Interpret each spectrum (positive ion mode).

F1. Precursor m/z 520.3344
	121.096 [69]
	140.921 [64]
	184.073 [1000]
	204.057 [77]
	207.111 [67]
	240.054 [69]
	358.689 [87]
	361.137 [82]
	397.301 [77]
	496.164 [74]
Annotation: Unknown. Observed at 5.7 min.

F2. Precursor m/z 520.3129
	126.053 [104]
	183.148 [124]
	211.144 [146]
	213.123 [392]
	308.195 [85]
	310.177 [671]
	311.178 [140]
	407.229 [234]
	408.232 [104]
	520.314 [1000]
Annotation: Likely formula C26H41N5O6 ([M+H]+, ion C26H42N5O6+). Observed at 2.3 min.
Chance of each structure for C26H41N5O6 [M+H]+: CCC(C)C(N)C(=O)N1CCCC1C(=O)N1CCCC1C(=O)N1CCCC1C(=O)N1CCCC1C(=O)O (in silico): 12%; CC(C)CC(N)C(=O)N1CCCC1C(=O)N1CCCC1C(=O)N1CCCC1C(=O)N1CCCC1C(=O)O (in silico): 8%; not listed: 80%
Peaks: 183.148 = C10H19N2O+; 211.144 = C11H19N2O2+; 213.123 = C10H17N2O3+; 310.177 = C15H24N3O4+; 407.229 = C20H31N4O5+; 520.314 = precursor

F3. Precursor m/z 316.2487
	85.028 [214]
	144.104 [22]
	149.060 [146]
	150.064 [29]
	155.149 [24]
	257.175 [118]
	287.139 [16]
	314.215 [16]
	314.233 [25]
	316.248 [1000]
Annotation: The ion is C17H34NO4+. Class: Fatty Acyls. Observed at 4.3 min.
Peaks: 85.028 = C4H5O2+; 149.060 = C9H9O2+; 257.175 = C14H25O4+; 316.248 = precursor

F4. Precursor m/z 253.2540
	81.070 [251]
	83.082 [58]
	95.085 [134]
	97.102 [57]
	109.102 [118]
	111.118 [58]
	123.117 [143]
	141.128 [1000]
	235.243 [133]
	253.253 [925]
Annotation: The ion is C17H33O+. Observed at 6.5 min.
Peaks: 81.070 = C6H9+; 95.085 = C7H11+; 97.102 = C7H13+; 109.102 = C8H13+; 111.118 = C8H15+; 123.117 = C9H15+; 141.128 = C9H17O+; 235.243 = C17H31+; 253.253 = precursor

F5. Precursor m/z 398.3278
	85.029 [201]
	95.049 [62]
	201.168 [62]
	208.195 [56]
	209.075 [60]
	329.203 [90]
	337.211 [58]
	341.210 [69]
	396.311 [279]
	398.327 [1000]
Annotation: [M+H]+ of CAR 16:1, C23H43NO4 (rule-based lipid annotation). Observed at 5.8 min.
Peaks: 85.029 = C4H5O2+; 95.049 = C6H7O+; 398.327 = precursor

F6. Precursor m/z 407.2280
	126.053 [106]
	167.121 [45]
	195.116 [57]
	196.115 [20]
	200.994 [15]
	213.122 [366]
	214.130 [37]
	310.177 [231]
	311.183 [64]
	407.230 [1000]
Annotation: Likely formula C20H30N4O5 ([M+H]+, ion C20H31N4O5+). Observed at 0.6 min.
Chance of each structure for C20H30N4O5 [M+H]+: O=C(O)C1CCCN1C(=O)C1CCCN1C(=O)C1CCCN1C(=O)C1CCCN1 (in silico): 22%; O=C(OC(=O)C1CCCN1C(=O)C1CCCN1)C1CCCN1C(=O)C1CCCN1: 4%; not listed: 74%
Peaks: 195.116 = C15H15+; 213.122 = C10H17N2O3+; 310.177 = C15H24N3O4+; 407.230 = precursor

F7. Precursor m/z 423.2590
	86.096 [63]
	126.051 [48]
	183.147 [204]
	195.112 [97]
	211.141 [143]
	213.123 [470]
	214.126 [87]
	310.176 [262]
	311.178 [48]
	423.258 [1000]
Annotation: Likely formula C21H34N4O5 ([M+H]+, ion C21H35N4O5+). Observed at 1.9 min.
Chance of each structure for C21H34N4O5 [M+H]+: CC(C)CC(N)C(=O)N1CCCC1C(=O)N1CCCC1C(=O)N1CCCC1C(=O)O (in silico): 12%; CCC(C)C(N)C(=O)N1CCCC1C(=O)N1CCCC1C(=O)N1CCCC1C(=O)O (in silico): 9%; not listed: 79%
Peaks: 86.096 = C5H12N+; 183.147 = C10H19N2O+; 195.112 = C10H15N2O2+; 211.141 = C6H19N4O4+; 213.123 = C10H17N2O3+; 310.176 = C15H24N3O4+; 423.258 = precursor

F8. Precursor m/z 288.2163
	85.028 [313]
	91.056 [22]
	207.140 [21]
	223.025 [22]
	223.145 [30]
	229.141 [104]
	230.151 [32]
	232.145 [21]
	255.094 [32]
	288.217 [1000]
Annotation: The ion is C15H30NO4+. Observed at 3.6 min.
Peaks: 85.028 = C4H5O2+; 288.217 = precursor

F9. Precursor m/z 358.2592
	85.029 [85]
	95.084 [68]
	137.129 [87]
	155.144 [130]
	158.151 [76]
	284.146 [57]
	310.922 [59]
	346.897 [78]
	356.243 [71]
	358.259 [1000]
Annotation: Level 3: CAR 12:1;O | C19H35NO5 | [M+H]+. Observed at 4.1 min.
Peaks: 85.029 = C4H5O2+; 95.084 = C7H11+; 155.144 = C10H19O+; 358.259 = precursor

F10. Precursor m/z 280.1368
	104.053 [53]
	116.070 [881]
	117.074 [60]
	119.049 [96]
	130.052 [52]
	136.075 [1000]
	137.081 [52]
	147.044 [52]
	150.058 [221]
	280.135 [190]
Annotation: C15H22NO2S+ fits the precursor and fragments; [M+H]+ of C15H21NO2S. Structure not assigned. Observed at 0.7 min.
Peaks: 104.053 = C4H10NS+; 116.070 = C5H10NO2+; 119.049 = C8H7O+; 136.075 = C8H10NO+; 147.044 = C9H7O2+; 150.058 = C5H12NO2S+; 280.135 = precursor

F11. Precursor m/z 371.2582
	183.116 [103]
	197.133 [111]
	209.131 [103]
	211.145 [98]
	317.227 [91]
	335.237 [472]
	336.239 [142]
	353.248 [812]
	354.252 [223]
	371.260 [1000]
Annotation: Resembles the [M+H-H2O]+ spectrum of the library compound (CC(CCC(=O)O)C1CCC2C3CC(=O)C4CC(O)CCC4(C)C3CCC12C, m/z 373.2737); the precursor differs by -H2. Ion formula C24H35O3+. Treat the relationship as a lead only. Observed at 4.2 min.
Peaks: 183.116 = C14H15+; 197.133 = C15H17+; 209.131 = C16H17+; 317.227 = C24H29+; 335.237 = C24H31O+; 353.248 = C24H33O2+; 371.260 = precursor

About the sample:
Species: Homo sapiens
Instrument: impact
Material: feces
Method: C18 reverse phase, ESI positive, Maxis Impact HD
Clinical group: healthy
Time: day 2
Extract: ethanol-water (9:1)
Project: Malawi Legume Study
Repository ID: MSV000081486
